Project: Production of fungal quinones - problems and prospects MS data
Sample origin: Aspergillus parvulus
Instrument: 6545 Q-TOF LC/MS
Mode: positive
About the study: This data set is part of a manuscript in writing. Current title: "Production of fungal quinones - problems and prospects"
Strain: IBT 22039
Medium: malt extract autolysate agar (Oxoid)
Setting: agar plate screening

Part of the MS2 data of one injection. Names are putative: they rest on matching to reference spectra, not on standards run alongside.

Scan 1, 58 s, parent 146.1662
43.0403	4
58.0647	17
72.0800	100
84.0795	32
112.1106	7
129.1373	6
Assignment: [M+H]+, C7H19N3, NCCCCNCCCN, spermidine [level 2] Isomers are not excluded. Class: Organic nitrogen compounds / Organonitrogen compounds.
Peak formulas, by exact mass: 129.1373 C7H17N2+ | 72.0800 C4H10N+ from *CCCCN | 58.0647 C3H8N+

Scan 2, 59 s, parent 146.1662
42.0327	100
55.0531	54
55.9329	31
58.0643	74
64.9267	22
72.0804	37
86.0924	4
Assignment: Ion C7H20N3+, likely [M+H]+ of C7H19N3; structure open. Likely class: Organonitrogen compounds.
Peak formulas, by exact mass: 72.0804 C4H10N+ | 58.0643 C3H8N+ | 55.0531 C4H7+ | 42.0327 C2H4N+
Possible structures for C7H19N3 [M+H]+ (probability): spermidine, NCCCCNCCCN, p=28% | 1-N-(3-aminopropyl)butane-1,3-diamine, CC(N)CCNCCCN, p=4% | not listed, p=68%

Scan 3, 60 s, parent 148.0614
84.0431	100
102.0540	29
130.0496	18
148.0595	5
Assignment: C5H9NO4, seen as [M+H]+. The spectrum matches glutamic acid, NC(CCC(=O)O)C(=O)O (MSI level 2). (Carboxylic acids and derivatives).
Peak formulas, by exact mass: 148.0595 C5H10NO4+ precursor | 130.0496 C5H8NO3+ | 102.0540 C4H8NO2+ | 84.0431 C4H6NO+

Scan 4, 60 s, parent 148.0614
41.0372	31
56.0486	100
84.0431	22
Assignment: C5H9NO4, seen as [M+H]+; assigned to glutamic acid, NC(CCC(=O)O)C(=O)O. Likely class: Carboxylic acids and derivatives.
Peak formulas, by exact mass: 84.0431 C4H6NO+ | 56.0486 C3H6N+
Possible structures for C5H9NO4 [M+H]+ (probability): glutamic acid, NC(CCC(=O)O)C(=O)O, p=92% | not listed, p=8%

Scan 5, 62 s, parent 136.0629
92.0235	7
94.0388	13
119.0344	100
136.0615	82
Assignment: [M+H]+, C5H5N5, Nc1ncnc2[nH]cnc12, Adenine [level 2] Isomers are not excluded.
Peak formulas, by exact mass: 136.0615 C5H6N5+ precursor | 119.0344 C5H3N4+ | 94.0388 C4H4N3+ | 92.0235 C4H2N3+

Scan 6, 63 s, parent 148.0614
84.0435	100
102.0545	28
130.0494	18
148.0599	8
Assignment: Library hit: glutamic acid; C5H9NO4; [M+H]+; NC(CCC(=O)O)C(=O)O.
Peak formulas, by exact mass: 148.0599 C5H10NO4+ precursor | 130.0494 C5H8NO3+ | 102.0545 C4H8NO2+ | 84.0435 C4H6NO+

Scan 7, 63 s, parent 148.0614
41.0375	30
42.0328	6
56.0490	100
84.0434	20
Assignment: Ion formula C5H10NO4+; adduct and structure open. Likely class: Carboxylic acids and derivatives.
Peak formulas, by exact mass: 84.0434 C4H6NO+ | 56.0490 C3H6N+ | 42.0328 C2H4N+ | 41.0375 C3H5+

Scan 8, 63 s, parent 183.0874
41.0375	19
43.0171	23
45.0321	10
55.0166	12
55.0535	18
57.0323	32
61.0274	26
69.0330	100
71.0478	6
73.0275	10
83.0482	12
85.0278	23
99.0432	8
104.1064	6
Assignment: Tentative: Mannitol (C6H14O6, [M+H]+), OCC(O)C(O)C(O)C(O)CO, or a close isomer. Class: Organic oxygen compounds > Organooxygen compounds.
Peak formulas, by exact mass: 99.0432 C5H7O2+ | 85.0278 C4H5O2+ | 83.0482 C5H7O+ | 73.0275 C3H5O2+ | 71.0478 C4H7O+ | 69.0330 C4H5O+ | 61.0274 C2H5O2+ | 57.0323 C3H5O+ | 55.0535 C4H7+ | 55.0166 C3H3O+ | 45.0321 C2H5O+ | 43.0171 C2H3O+ | 41.0375 C3H5+

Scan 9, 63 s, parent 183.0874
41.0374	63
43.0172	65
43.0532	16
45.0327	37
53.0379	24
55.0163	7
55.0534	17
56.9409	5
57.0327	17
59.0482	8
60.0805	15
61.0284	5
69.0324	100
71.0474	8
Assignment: Level 3: C6H14O6 | [M+H]+ | Mannitol or isomer | OCC(O)C(O)C(O)C(O)CO Isomers are not excluded.
Peak formulas, by exact mass: 69.0324 C4H5O+ | 61.0284 C2H5O2+ | 59.0482 C3H7O+ | 57.0327 C3H5O+ | 55.0534 C4H7+ | 53.0379 C4H5+ | 45.0327 C2H5O+ | 43.0532 C3H7+ | 43.0172 C2H3O+ | 41.0374 C3H5+

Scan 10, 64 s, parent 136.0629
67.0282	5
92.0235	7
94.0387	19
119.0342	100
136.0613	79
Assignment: Adenine, C5H5N5, [M+H]+, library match (level 2). SMILES Nc1ncnc2[nH]cnc12. (Organoheterocyclic compounds / Imidazopyrimidines).
Peak formulas, by exact mass: 136.0613 C5H6N5+ precursor | 119.0342 C5H3N4+ | 94.0387 C4H4N3+ | 92.0235 C4H2N3+ | 67.0282 C3H3N2+

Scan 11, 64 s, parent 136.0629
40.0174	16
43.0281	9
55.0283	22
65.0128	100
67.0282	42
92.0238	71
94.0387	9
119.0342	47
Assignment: [M+H]+, C5H5N5, Nc1ncnc2[nH]cnc12, Adenine [level 2] A positional isomer or stereoisomer could give the same spectrum.
Peak formulas, by exact mass: 119.0342 C5H3N4+ | 94.0387 C4H4N3+ | 92.0238 C4H2N3+ | 67.0282 C3H3N2+ | 65.0128 C3HN2+ | 55.0283 C2H3N2+ | 40.0174 C2H2N+

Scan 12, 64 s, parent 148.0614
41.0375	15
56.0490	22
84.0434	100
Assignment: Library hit: glutamic acid; C5H9NO4; [M+H]+; NC(CCC(=O)O)C(=O)O. (Carboxylic acids and derivatives).
Peak formulas, by exact mass: 84.0434 C4H6NO+ | 56.0490 C3H6N+ | 41.0375 C3H5+

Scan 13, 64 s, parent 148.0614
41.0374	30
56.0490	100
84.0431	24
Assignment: Ion formula C5H10NO4+; adduct and structure open. Likely class: Carboxylic acids and derivatives.
Peak formulas, by exact mass: 84.0431 C4H6NO+ | 56.0490 C3H6N+ | 41.0374 C3H5+

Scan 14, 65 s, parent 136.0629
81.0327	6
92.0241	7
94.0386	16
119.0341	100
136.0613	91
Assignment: Adenine, C5H5N5, [M+H]+, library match (level 2). SMILES Nc1ncnc2[nH]cnc12.
Peak formulas, by exact mass: 136.0613 C5H6N5+ precursor | 119.0341 C5H3N4+ | 94.0386 C4H4N3+ | 92.0241 C4H2N3+

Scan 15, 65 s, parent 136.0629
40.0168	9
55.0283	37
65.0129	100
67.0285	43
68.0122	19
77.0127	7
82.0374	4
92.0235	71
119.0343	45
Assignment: [M+H]+, C5H5N5, c1(N)ncnc2[nH]cnc12, Adenine [level 2] No standard was run, so an isomer is possible. Compound class: Organoheterocyclic compounds / Imidazopyrimidines.
Peak formulas, by exact mass: 119.0343 C5H3N4+ | 92.0235 C4H2N3+ | 77.0127 C4HN2+ | 67.0285 C3H3N2+ | 65.0129 C3HN2+ | 55.0283 C2H3N2+

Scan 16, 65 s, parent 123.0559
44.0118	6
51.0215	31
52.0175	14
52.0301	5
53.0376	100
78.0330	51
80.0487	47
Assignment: [M+H]+ of Nicotinamide (C6H6N2O); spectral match. N=C(O)c1cccnc1.
Peak formulas, by exact mass: 80.0487 C5H6N+ | 78.0330 C5H4N+ | 53.0376 C4H5+ | 52.0175 C3H2N+ | 51.0215 C4H3+

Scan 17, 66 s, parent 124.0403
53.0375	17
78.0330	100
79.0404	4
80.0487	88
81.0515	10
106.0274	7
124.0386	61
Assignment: nicotinic acid, C6H5NO2, [M+H]+, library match (level 2). SMILES O=C(O)c1cccnc1.
Peak formulas, by exact mass: 124.0386 C6H6NO2+ precursor | 106.0274 C6H4NO+ | 80.0487 C5H6N+ | 78.0330 C5H4N+ | 53.0375 C4H5+

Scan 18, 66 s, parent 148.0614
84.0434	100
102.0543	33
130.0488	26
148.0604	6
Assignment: [M+H]+ of glutamic acid (C5H9NO4); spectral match. NC(CCC(=O)O)C(=O)O A positional isomer or stereoisomer could give the same spectrum.
Peak formulas, by exact mass: 148.0604 C5H10NO4+ precursor | 130.0488 C5H8NO3+ | 102.0543 C4H8NO2+ | 84.0434 C4H6NO+

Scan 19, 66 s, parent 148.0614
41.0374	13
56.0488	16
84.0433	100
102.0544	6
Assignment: [M+H]+ of glutamic acid (C5H9NO4); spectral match. NC(CCC(=O)O)C(=O)O.
Peak formulas, by exact mass: 102.0544 C4H8NO2+ | 84.0433 C4H6NO+ | 56.0488 C3H6N+ | 41.0374 C3H5+

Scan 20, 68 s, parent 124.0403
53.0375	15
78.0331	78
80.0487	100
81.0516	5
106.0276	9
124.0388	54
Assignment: Putatively nicotinic acid (C6H5NO2, [M+H]+): O=C(O)c1cccnc1 A positional isomer or stereoisomer could give the same spectrum. Class: Pyridines and derivatives.
Peak formulas, by exact mass: 124.0388 C6H6NO2+ precursor | 106.0276 C6H4NO+ | 80.0487 C5H6N+ | 78.0331 C5H4N+ | 53.0375 C4H5+

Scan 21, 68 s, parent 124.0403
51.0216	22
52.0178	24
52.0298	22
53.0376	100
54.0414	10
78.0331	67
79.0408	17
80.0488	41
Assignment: C6H5NO2, seen as [M+H]+. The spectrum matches nicotinic acid, O=C(O)c1cccnc1 (MSI level 2). Belongs to Organoheterocyclic compounds / Pyridines and derivatives.
Peak formulas, by exact mass: 80.0488 C5H6N+ | 79.0408 C5H5N+• | 78.0331 C5H4N+ | 53.0376 C4H5+ | 52.0178 C3H2N+ | 51.0216 C4H3+

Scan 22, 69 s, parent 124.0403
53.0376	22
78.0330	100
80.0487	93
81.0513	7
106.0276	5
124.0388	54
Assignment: C6H5NO2, seen as [M+H]+. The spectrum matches nicotinic acid, O=C(O)c1cccnc1 (MSI level 2).
Peak formulas, by exact mass: 124.0388 C6H6NO2+ precursor | 106.0276 C6H4NO+ | 80.0487 C5H6N+ | 78.0330 C5H4N+ | 53.0376 C4H5+

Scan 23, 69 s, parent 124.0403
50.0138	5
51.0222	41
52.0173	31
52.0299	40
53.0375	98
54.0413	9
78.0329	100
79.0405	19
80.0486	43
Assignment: [M+H]+, C6H5NO2, C(=O)(O)c1cccnc1, nicotinic acid [level 2] Stereochemistry is not determined.
Peak formulas, by exact mass: 80.0486 C5H6N+ | 79.0405 C5H5N+• | 78.0329 C5H4N+ | 53.0375 C4H5+ | 52.0173 C3H2N+ | 51.0222 C4H3+

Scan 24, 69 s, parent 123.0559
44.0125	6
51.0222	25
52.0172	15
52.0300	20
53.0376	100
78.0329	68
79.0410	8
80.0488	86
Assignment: [M+H]+ of Nicotinamide (C6H6N2O); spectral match. N=C(O)c1cccnc1. Class: Pyridines and derivatives.
Peak formulas, by exact mass: 80.0488 C5H6N+ | 78.0329 C5H4N+ | 53.0376 C4H5+ | 52.0172 C3H2N+ | 51.0222 C4H3+

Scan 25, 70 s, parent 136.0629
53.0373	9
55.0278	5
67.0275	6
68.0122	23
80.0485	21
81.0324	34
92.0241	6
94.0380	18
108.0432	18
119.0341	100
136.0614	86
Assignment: Level 3: C5H5N5 | [M+H]+ | Adenine or isomer | Nc1ncnc2[nH]cnc12. Compound class: Organoheterocyclic compounds / Imidazopyrimidines.
Peak formulas, by exact mass: 136.0614 C5H6N5+ precursor | 119.0341 C5H3N4+ | 92.0241 C4H2N3+ | 55.0278 C2H3N2+

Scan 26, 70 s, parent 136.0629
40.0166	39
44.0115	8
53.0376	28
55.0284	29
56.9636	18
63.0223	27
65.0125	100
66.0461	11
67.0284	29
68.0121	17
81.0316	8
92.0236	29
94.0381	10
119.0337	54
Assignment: Ion formula C5H6N5+; adduct and structure open. Likely class: Imidazopyrimidines.
Peak formulas, by exact mass: 119.0337 C5H3N4+ | 92.0236 C4H2N3+ | 67.0284 C3H3N2+ | 65.0125 C3HN2+ | 55.0284 C2H3N2+

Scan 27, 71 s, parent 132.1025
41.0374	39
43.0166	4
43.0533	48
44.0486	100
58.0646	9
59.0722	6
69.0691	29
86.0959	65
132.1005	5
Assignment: Tentative: Leucine (C6H13NO2, [M+H]+), CC(C)CC(N)C(=O)O, or a close isomer. Compound class: Organic acids and derivatives / Carboxylic acids and derivatives.
Peak formulas, by exact mass: 132.1005 C6H14NO2+ precursor | 86.0959 C5H12N+ | 69.0691 C5H9+ | 44.0486 C2H6N+ | 43.0533 C3H7+ | 41.0374 C3H5+

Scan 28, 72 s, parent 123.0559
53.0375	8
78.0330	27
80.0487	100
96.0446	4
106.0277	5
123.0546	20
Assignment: C6H6N2O, seen as [M+H]+. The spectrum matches Nicotinamide, N=C(O)c1cccnc1 (MSI level 2). Compound class: Pyridines and derivatives.
Peak formulas, by exact mass: 123.0546 C6H7N2O+ precursor | 106.0277 C6H4NO+ | 96.0446 C5H6NO+ | 80.0487 C5H6N+ | 78.0330 C5H4N+ | 53.0375 C4H5+

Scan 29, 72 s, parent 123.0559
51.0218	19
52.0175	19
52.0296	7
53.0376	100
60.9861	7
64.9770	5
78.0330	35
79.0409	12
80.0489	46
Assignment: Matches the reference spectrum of Nicotinamide. Formula C6H6N2O, ion [M+H]+, structure N=C(O)c1cccnc1. Belongs to Organoheterocyclic compounds > Pyridines and derivatives.
Peak formulas, by exact mass: 80.0489 C5H6N+ | 79.0409 C5H5N+• | 78.0330 C5H4N+ | 53.0376 C4H5+ | 52.0175 C3H2N+ | 51.0218 C4H3+

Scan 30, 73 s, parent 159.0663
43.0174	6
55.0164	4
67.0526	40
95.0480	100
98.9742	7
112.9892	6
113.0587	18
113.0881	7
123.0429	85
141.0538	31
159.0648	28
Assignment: Ion C7H11O4+, likely [M+H]+ of C7H10O4; structure open.
Peak formulas, by exact mass: 159.0648 C7H11O4+ precursor | 141.0538 C7H9O3+ | 123.0429 C7H7O2+ | 113.0587 C6H9O2+ | 95.0480 C6H7O+ | 55.0164 C3H3O+ | 43.0174 C2H3O+

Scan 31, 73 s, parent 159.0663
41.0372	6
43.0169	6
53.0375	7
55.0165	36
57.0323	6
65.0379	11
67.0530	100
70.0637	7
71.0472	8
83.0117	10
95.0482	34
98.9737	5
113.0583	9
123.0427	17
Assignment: Ion C7H11O4+, likely [M+H]+ of C7H10O4; structure open.
Peak formulas, by exact mass: 123.0427 C7H7O2+ | 113.0583 C6H9O2+ | 95.0482 C6H7O+ | 83.0117 C4H3O2+ | 67.0530 C5H7+ | 65.0379 C5H5+ | 57.0323 C3H5O+ | 55.0165 C3H3O+ | 53.0375 C4H5+ | 43.0169 C2H3O+

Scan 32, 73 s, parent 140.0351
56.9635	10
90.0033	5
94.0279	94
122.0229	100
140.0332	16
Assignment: Ion C6H6NO3+, likely [M+H]+ of C6H5NO3; structure open.
Peak formulas, by exact mass: 140.0332 C6H6NO3+ precursor | 122.0229 C6H4NO2+ | 94.0279 C5H4NO+

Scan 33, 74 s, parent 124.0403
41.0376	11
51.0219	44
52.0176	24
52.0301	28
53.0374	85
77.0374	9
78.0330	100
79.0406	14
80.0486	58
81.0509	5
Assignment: [M+H]+, C6H5NO2, O=C(O)c1cccnc1, nicotinic acid [level 2] A positional isomer or stereoisomer could give the same spectrum.
Peak formulas, by exact mass: 80.0486 C5H6N+ | 79.0406 C5H5N+• | 78.0330 C5H4N+ | 53.0374 C4H5+ | 52.0176 C3H2N+ | 51.0219 C4H3+
